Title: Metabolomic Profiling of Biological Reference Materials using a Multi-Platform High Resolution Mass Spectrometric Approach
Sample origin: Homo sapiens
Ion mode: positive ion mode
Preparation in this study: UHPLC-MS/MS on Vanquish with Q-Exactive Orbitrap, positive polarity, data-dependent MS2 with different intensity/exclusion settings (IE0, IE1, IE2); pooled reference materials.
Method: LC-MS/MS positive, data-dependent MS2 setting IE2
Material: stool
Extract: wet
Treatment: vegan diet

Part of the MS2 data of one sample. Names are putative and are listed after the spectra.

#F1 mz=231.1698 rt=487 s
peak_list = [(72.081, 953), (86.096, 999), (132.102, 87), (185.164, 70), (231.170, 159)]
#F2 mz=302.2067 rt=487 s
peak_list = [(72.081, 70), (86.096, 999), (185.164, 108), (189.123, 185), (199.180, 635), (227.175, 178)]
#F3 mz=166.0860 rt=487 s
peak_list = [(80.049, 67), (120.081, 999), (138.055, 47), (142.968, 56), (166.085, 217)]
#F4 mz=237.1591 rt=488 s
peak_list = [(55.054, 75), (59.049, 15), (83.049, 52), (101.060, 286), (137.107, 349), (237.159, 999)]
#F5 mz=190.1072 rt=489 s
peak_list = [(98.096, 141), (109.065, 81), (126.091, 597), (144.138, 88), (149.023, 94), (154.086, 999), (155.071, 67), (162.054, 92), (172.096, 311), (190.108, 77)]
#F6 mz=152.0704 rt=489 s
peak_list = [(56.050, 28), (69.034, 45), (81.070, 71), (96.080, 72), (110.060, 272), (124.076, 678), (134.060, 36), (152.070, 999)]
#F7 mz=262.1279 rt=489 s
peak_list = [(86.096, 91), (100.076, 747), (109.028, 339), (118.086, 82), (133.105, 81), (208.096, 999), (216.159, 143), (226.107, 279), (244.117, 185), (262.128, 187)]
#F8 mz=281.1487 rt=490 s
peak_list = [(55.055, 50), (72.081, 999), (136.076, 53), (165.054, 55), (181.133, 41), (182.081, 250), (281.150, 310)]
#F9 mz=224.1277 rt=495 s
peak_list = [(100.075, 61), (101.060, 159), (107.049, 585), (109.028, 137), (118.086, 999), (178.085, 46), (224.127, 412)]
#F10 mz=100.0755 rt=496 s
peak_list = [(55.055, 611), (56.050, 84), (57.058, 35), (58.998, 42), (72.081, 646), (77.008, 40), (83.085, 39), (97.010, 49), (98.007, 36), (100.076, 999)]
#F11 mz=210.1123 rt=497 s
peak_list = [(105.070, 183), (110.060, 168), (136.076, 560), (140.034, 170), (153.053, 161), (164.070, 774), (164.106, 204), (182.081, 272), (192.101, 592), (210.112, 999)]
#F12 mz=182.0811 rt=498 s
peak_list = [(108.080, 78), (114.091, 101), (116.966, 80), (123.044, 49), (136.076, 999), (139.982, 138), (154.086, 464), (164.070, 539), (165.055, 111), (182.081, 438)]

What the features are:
F1 (231.1698): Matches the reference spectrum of ValylIsoleucine. Formula C11H22N2O3, ion [M+H]+, structure CCC(C)C(NC(=O)C(N)C(C)C)C(=O)O. The isomer Leucylvaline (CC(C)CC(N)C(=O)NC(C(=O)O)C(C)C) fits about as well. Compound class: Carboxylic acids and derivatives.
Assigned peaks: m/z 231.170 C11H23N2O3+ (precursor); m/z 185.164 C10H21N2O+ (loss of CH2O2); m/z 132.102 C6H14NO2+ (loss of C5H9NO); m/z 86.096 C5H12N+ (loss of C6H11NO3); m/z 72.081 C4H10N+ (loss of C7H13NO3)
F2 (302.2067): Likely formula C14H27N3O4 ([M+H]+, ion C14H28N3O4+).
Assigned peaks: m/z 227.175 C12H23N2O2+ (loss of C2H5NO2); m/z 199.180 C11H23N2O+ (loss of C3H5NO3); m/z 189.123 C8H17N2O3+ (loss of C6H11NO); m/z 185.164 C10H21N2O+ (loss of C4H7NO3); m/z 86.096 C5H12N+; m/z 72.081 C4H10N+
F3 (166.0860): The ion is C9H12NO2+. Class: Carboxylic acids and derivatives.
Assigned peaks: m/z 166.085 C9H12NO2+ (precursor); m/z 138.055 C7H8NO2+ (loss of C2H4); m/z 120.081 C8H10N+ (loss of CH2O2); m/z 80.049 C5H6N+ (loss of C4H6O2)
F4 (237.1591): The ion is C13H21N2O2+.
Assigned peaks: m/z 237.159 C13H21N2O2+ (precursor); m/z 137.107 C8H13N2+ (loss of C5H8O2); m/z 101.060 C5H9O2+ (loss of C8H12N2); m/z 83.049 C5H7O+ (loss of C8H14N2O); m/z 59.049 C3H7O+ (loss of C10H14N2O); m/z 55.054 C4H7+ (loss of C9H14N2O2)
F5 (190.1072): The ion is C8H16NO4+. Class: Carboxylic acids and derivatives.
Assigned peaks: m/z 190.108 C8H16NO4+ (precursor); m/z 172.096 C8H14NO3+ (loss of H2O); m/z 155.071 C8H11O3+ (loss of H2O + NH3); m/z 154.086 C8H12NO2+ (loss of 2 H2O); m/z 126.091 C7H12NO+ (loss of CH2O2 + H2O); m/z 109.065 C7H9O+ (loss of CH7NO3); m/z 98.096 C6H12N+ (loss of C2H4O4)
F6 (152.0704): The ion is C8H10NO2+.
Assigned peaks: m/z 152.070 C8H10NO2+ (precursor); m/z 134.060 C8H8NO+ (loss of H2O); m/z 124.076 C7H10NO+ (loss of CO); m/z 110.060 C6H8NO+ (loss of C2H2O); m/z 96.080 C6H10N+ (loss of C2O2); m/z 81.070 C6H9+ (loss of C2HNO2); m/z 69.034 C4H5O+ (loss of C4H5NO); m/z 56.050 C3H6N+ (loss of C5H4O2)
F7 (262.1279): Likely formula C11H19NO6 ([M+H]+, ion C11H20NO6+).
Ranked candidates for C11H19NO6 [M+H]+: CC(O)(CC(=O)O)CC(=O)NCCCCC(=O)O (in silico), p=0.14; other, p=0.86
Assigned peaks: m/z 262.128 C11H20NO6+ (precursor); m/z 244.117 C11H18NO5+ (loss of H2O); m/z 226.107 C11H16NO4+ (loss of 2 H2O); m/z 208.096 C11H14NO3+ (loss of 3 H2O); m/z 118.086 C5H12NO2+ (loss of C6H8O4); m/z 109.028 C6H5O2+ (loss of C5H15NO4); m/z 100.076 C5H10NO+ (loss of C6H10O5); m/z 86.096 C5H12N+ (loss of C6H8O6)
F8 (281.1487): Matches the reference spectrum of Val-Tyr. Formula C14H20N2O4, ion [M+H]+, structure CC(C)C(N)C(=O)NC(Cc1ccc(O)cc1)C(=O)O. Compound class: Carboxylic acids and derivatives.
Assigned peaks: m/z 281.150 C14H21N2O4+ (precursor); m/z 182.081 C9H12NO3+ (loss of C5H9NO); m/z 165.054 C9H9O3+ (loss of C5H12N2O); m/z 136.076 C8H10NO+ tyrosine immonium; m/z 72.081 C4H10N+ valine immonium; m/z 55.055 C4H7+
F9 (224.1277): The ion is C12H18NO3+.
Assigned peaks: m/z 224.127 C12H18NO3+ (precursor); m/z 178.085 C10H12NO2+ (loss of C2H6O); m/z 118.086 C5H12NO2+ (loss of C7H6O); m/z 109.028 C6H5O2+ (loss of C6H13NO); m/z 107.049 C7H7O+ (loss of C5H11NO2); m/z 101.060 C5H9O2+ (loss of C7H9NO); m/z 100.075 C5H10NO+ (loss of C7H8O2)
F10 (100.0755): The ion is C5H10NO+.
Ranked candidates for C5H9NO [M+H]+: butan-2-one cyanohydrin, CCC(C)(O)C#N, p=0.18; other, p=0.82
Assigned peaks: m/z 100.076 C5H10NO+ (precursor); m/z 72.081 C4H10N+ (loss of CO); m/z 56.050 C3H6N+ (loss of C2H4O); m/z 55.055 C4H7+ (loss of CH3NO)
F11 (210.1123): Likely formula C11H15NO3 ([M+H]+, ion C11H16NO3+).
Ranked candidates for C11H15NO3 [M+H]+: 3-hydroxy-2-(2-phenylethylamino)propanoic acid, O=C(O)C(CO)NCCc1ccccc1, p=0.17; p-Lactophenetide, CCOc1ccc(NC(=O)C(C)O)cc1, p=0.03; other, p=0.80
Assigned peaks: m/z 210.112 C11H16NO3+ (precursor); m/z 192.101 C11H14NO2+ (loss of H2O); m/z 182.081 C9H12NO3+ (loss of C2H4); m/z 164.106 C10H14NO+ (loss of CH2O2); m/z 164.070 C9H10NO2+ (loss of C2H6O); m/z 140.034 C6H6NO3+ (loss of C5H10); m/z 136.076 C8H10NO+ (loss of C3H6O2); m/z 110.060 C6H8NO+ (loss of C5H8O2); m/z 105.070 C8H9+ (loss of C3H7NO3)
F12 (182.0811): The ion is C9H12NO3+.
Assigned peaks: m/z 182.081 C9H12NO3+ (precursor); m/z 165.055 C9H9O3+ (loss of NH3); m/z 164.070 C9H10NO2+ (loss of H2O); m/z 154.086 C8H12NO2+ (loss of CO); m/z 136.076 C8H10NO+ (loss of CH2O2); m/z 123.044 C7H7O2+ (loss of C2H5NO); m/z 108.080 C7H10N+ (loss of C2H2O3)
